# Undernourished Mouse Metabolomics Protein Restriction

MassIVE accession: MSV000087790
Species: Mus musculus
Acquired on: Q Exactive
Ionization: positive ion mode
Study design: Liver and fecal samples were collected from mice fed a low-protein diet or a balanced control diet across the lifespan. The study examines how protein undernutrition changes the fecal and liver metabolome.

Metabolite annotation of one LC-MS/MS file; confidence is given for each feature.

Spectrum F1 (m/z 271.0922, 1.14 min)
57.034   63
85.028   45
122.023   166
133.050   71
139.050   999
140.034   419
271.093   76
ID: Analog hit: Nicotinamide riboside | NC(=O)c1ccc[n+](C2OC(CO)C(O)C2O)c1 | [M]+ | delta +15.9949 | +O. That gives C11H15N2O6+. The formula is firmer than the structure.
Annotated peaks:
  271.093: precursor
  139.050: C6H7N2O2+ (loss of C5H8O4)
  122.023: C6H4NO2+ (loss of C5H11NO4)
  85.028: C4H5O2+ (loss of C7H10N2O4)
  57.034: C3H5O+

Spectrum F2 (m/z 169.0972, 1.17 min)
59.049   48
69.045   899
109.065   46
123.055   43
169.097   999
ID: Ion C8H13N2O2+, likely [M+H]+ of C8H12N2O2; structure open.
Annotated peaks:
  169.097: precursor
  123.055: C6H7N2O+ (loss of C2H6O)
  109.065: C7H9O+ (loss of CH4N2O)
  69.045: C3H5N2+ (loss of C5H8O2)
  59.049: C3H7O+ (loss of C5H6N2O)

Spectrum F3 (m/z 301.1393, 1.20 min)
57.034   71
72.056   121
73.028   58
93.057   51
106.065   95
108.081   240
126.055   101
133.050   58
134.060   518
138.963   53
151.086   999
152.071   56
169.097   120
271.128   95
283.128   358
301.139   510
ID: Ion C13H21N2O6+, likely [M+H]+ of C13H20N2O6; structure open.
Annotated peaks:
  301.139: precursor
  283.128: C13H19N2O5+ (loss of H2O)
  271.128: C12H19N2O5+ (loss of CH2O)
  169.097: C8H13N2O2+ (loss of C5H8O4)
  152.071: C8H10NO2+ (loss of C5H11NO4)
  151.086: C8H11N2O+ (loss of C5H10O5)
  134.060: C8H8NO+ (loss of C5H13NO5)
  133.050: C5H9O4+ (loss of C8H12N2O2)
  126.055: C6H8NO2+ (loss of C7H13NO4)
  108.081: C7H10N+ (loss of C6H11NO6)
  106.065: C7H8N+ (loss of C6H13NO6)
  73.028: C3H5O2+
  57.034: C3H5O+

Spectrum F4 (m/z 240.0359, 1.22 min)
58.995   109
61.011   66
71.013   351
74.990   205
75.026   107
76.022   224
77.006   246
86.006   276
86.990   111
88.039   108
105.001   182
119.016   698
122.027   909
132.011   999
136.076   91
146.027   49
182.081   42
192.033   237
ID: Ion C7H14NO4S2+, likely [M+H]+ of C7H13NO4S2; structure open. Class: Carboxylic acids and derivatives.
Candidates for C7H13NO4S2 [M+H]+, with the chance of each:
  CSC(CC(=O)O)SCC(N)C(=O)O (in silico): 0.21
  none of these: 0.79
Annotated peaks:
  192.033: C6H10NO4S+ (loss of CH4S)
  146.027: C5H8NO2S+ (loss of C2H6O2S)
  132.011: C4H6NO2S+ (loss of C3H8O2S)
  122.027: C3H8NO2S+ (loss of C4H6O2S)
  119.016: C4H7O2S+ (loss of C3H7NO2S)
  105.001: C3H5O2S+ (loss of C4H9NO2S)
  88.039: C3H6NO2+ (loss of C4H8O2S2)
  86.990: C3H3OS+ (loss of C4H11NO3S)
  86.006: C3H4NS+ (loss of C4H10O4S)
  77.006: C2H5OS+ (loss of C5H9NO3S)
  76.022: C2H6NS+ (loss of C5H8O4S)
  75.026: C3H7S+ (loss of C4H7NO4S)
  74.990: C2H3OS+ (loss of C5H11NO3S)
  71.013: C3H3O2+ (loss of C4H11NO2S2)
  61.011: C2H5S+ (loss of C5H9NO4S)
  58.995: C2H3S+ (loss of C5H11NO4S)

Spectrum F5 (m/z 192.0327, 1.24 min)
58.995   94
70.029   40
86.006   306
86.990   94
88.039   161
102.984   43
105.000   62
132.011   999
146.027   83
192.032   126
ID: Composition C6H10NO4S+; not identified further. Class: Carboxylic acids and derivatives. May be an in-source fragment.
Annotated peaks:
  192.032: precursor
  146.027: C5H8NO2S+ (loss of CH2O2)
  132.011: C4H6NO2S+ (loss of C2H4O2)
  105.000: C3H5O2S+ (loss of C3H5NO2)
  102.984: C3H3O2S+ (loss of C3H7NO2)
  88.039: C3H6NO2+ (loss of C3H4O2S)
  86.990: C3H3OS+ (loss of C3H7NO3)
  86.006: C3H4NS+ (loss of C3H6O4)
  70.029: C3H4NO+ (loss of C3H6O3S)
  58.995: C2H3S+ (loss of C4H7NO4)
